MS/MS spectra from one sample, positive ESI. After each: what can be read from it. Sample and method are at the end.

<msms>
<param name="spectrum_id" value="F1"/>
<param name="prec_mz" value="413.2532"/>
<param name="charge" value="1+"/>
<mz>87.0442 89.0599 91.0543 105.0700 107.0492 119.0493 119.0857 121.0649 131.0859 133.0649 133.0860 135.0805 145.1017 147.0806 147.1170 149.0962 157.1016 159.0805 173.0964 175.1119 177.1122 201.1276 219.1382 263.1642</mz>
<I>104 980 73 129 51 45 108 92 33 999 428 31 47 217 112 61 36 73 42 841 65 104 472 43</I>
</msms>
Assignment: Best ion formula, uncertain: C22H37O7+. Retention 540 s.
Fragment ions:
87.0442: C4H7O2+
89.0599: C4H9O2+
91.0543: C7H7+
105.0700: C8H9+
107.0492: C7H7O+
119.0493: C8H7O+
119.0857: C9H11+
121.0649: C8H9O+
133.0649: C9H9O+
133.0860: C6H13O3+
145.1017: C11H13+
147.0806: C10H11O+
147.1170: C11H15+
149.0962: C10H13O+
159.0805: C11H11O+
173.0964: C12H13O+
175.1119: C12H15O+
177.1122: C8H17O4+
201.1276: C14H17O+
219.1382: C14H19O2+ (C8H18O5 lost)
263.1642: C16H23O3+ (C6H14O4 lost)

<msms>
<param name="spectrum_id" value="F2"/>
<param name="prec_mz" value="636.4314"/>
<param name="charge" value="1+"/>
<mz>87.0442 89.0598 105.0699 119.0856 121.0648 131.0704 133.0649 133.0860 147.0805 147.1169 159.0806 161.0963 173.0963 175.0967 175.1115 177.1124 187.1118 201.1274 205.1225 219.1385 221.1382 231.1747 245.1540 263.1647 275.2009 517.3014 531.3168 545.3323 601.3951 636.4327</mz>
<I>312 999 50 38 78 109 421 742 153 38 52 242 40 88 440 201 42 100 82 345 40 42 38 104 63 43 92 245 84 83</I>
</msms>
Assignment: Ion C32H62NO11+, likely [M+NH4]+ of C32H58O11; structure open. Retention 544 s.
Fragment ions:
87.0442: C4H7O2+
89.0598: C4H9O2+
105.0699: C8H9+
121.0648: C8H9O+
131.0704: C6H11O3+
133.0649: C9H9O+
133.0860: C6H13O3+
147.0805: C10H11O+
159.0806: C11H11O+
161.0963: C11H13O+
175.0967: C8H15O4+
175.1115: C12H15O+
177.1124: C8H17O4+
187.1118: C13H15O+
201.1274: C14H17O+
205.1225: C13H17O2+
219.1385: C14H19O2+
231.1747: C16H23O+
263.1647: C16H23O3+
275.2009: C18H27O2+
601.3951: C32H57O10+ (H2O + NH3 lost)
636.4327: C32H62NO11+ (precursor)

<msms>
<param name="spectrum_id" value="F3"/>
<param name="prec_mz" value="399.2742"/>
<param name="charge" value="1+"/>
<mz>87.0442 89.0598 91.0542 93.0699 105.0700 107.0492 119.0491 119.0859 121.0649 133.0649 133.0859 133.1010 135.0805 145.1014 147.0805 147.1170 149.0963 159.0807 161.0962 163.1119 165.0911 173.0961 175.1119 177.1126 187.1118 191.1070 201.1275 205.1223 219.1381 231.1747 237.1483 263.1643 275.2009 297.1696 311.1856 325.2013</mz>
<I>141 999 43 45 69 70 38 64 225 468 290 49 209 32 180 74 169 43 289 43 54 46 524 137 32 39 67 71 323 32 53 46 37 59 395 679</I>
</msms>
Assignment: Ion C22H39O6+, likely [M+H]+ of C22H38O6; structure open. Retention 533 s.
Fragment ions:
87.0442: C4H7O2+
91.0542: C7H7+
93.0699: C7H9+
105.0700: C8H9+
107.0492: C7H7O+
119.0859: C9H11+
121.0649: C8H9O+
133.0649: C9H9O+
133.1010: C10H13+
135.0805: C9H11O+
147.0805: C10H11O+
147.1170: C11H15+
149.0963: C10H13O+
159.0807: C11H11O+
161.0962: C11H13O+
163.1119: C11H15O+
165.0911: C10H13O2+
173.0961: C12H13O+
175.1119: C12H15O+
201.1275: C14H17O+ (C8H22O5 lost)
205.1223: C13H17O2+ (C9H22O4 lost)
219.1381: C14H19O2+ (C8H20O4 lost)
237.1483: C14H21O3+ (C8H18O3 lost)
297.1696: C16H25O5+ (C6H14O lost)
311.1856: C17H27O5+ (C5H12O lost)
325.2013: C18H29O5+ (C4H10O lost)

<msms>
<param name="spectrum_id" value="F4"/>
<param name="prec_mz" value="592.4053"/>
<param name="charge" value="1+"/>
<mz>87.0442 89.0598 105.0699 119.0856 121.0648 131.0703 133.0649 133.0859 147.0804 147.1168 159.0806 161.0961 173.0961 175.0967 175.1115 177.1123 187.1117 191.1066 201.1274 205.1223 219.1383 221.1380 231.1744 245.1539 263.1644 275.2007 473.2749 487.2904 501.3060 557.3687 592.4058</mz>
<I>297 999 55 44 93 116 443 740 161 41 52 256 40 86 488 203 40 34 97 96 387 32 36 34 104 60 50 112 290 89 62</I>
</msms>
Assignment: Ion C30H58NO10+, likely [M+NH4]+ of C30H54O10; structure open. Retention 540 s.
Fragment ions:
87.0442: C4H7O2+
89.0598: C4H9O2+
105.0699: C8H9+
119.0856: C9H11+
121.0648: C8H9O+
131.0703: C6H11O3+
133.0649: C9H9O+
133.0859: C6H13O3+
147.0804: C10H11O+
147.1168: C11H15+
159.0806: C11H11O+
161.0961: C11H13O+
173.0961: C12H13O+
175.0967: C8H15O4+
175.1115: C12H15O+
177.1123: C8H17O4+
201.1274: C14H17O+
205.1223: C13H17O2+
219.1383: C14H19O2+
263.1644: C16H23O3+
275.2007: C18H27O2+
557.3687: C30H53O9+ (H2O + NH3 lost)
592.4058: C30H58NO10+ (precursor)

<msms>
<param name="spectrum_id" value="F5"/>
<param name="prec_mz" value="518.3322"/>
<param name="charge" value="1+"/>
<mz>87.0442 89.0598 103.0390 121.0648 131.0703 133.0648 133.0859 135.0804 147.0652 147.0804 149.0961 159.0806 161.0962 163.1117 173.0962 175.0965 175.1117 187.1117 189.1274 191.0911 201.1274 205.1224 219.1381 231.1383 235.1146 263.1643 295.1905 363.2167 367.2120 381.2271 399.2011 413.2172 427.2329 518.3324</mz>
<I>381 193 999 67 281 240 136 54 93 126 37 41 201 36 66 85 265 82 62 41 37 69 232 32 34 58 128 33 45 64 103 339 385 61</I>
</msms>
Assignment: Ion C26H48NO9+, likely [M+NH4]+ of C26H44O9; structure open. Retention 548 s.
Fragment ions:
87.0442: C4H7O2+
89.0598: C4H9O2+
103.0390: C4H7O3+
121.0648: C8H9O+
131.0703: C6H11O3+
133.0648: C9H9O+
133.0859: C6H13O3+
135.0804: C9H11O+
147.0652: C6H11O4+
147.0804: C10H11O+
159.0806: C11H11O+
161.0962: C11H13O+
173.0962: C12H13O+
175.0965: C8H15O4+
175.1117: C12H15O+
187.1117: C13H15O+
189.1274: C13H17O+
191.0911: C8H15O5+
205.1224: C13H17O2+
219.1381: C14H19O2+
263.1643: C16H23O3+
295.1905: C17H27O4+
518.3324: C26H48NO9+ (precursor)

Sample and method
Source given for the study: environmental samples
Mass spectrometer: Q Exactive
Study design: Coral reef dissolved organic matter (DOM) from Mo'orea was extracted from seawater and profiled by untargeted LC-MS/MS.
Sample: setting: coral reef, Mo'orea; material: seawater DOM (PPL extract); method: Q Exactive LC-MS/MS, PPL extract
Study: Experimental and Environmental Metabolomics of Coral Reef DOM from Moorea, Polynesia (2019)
